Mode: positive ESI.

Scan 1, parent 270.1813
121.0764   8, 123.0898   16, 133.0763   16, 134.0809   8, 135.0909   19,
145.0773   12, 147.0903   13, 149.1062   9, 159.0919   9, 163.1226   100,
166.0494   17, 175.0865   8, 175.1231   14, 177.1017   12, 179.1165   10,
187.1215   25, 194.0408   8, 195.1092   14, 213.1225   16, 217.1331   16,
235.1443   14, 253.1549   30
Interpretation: Peaks explained: 253.1549 C13H21N2O3+, 187.1215 C12H15N2+, 163.1226 C10H15N2+, 135.0909 C8H11N2+. Best ion formula, uncertain: C13H24N3O3+. Elutes at 55 s.

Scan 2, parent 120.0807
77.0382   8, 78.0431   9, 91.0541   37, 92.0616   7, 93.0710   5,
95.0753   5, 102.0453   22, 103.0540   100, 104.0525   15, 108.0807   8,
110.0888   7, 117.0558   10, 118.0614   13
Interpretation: Main product ions: 103.0540 C8H7+, 91.0541 C7H7+, 77.0382 C6H5+. Composition C8H10N+; not identified further. Elutes at 56 s.

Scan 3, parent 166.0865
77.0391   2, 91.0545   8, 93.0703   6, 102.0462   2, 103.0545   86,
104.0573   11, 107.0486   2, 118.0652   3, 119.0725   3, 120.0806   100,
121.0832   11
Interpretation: Neutral losses: CH2O2 (formic acid (or H2O + CO)) to 120.0806. Marker ions: 120.0806 phenylalanine immonium. [M+H]+, C9H11NO2, NC(Cc1ccccc1)C(=O)O, Phenylalanine [level 2] Stereochemistry is not determined. Elutes at 56 s.

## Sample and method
Species: Solanum tuberosum
Instrument: maXis Impact
Strain: Purple Majesty
Material: potato tuber
Method: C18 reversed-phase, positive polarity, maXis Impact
Treatment: Chips
Flesh color: Purple
Project: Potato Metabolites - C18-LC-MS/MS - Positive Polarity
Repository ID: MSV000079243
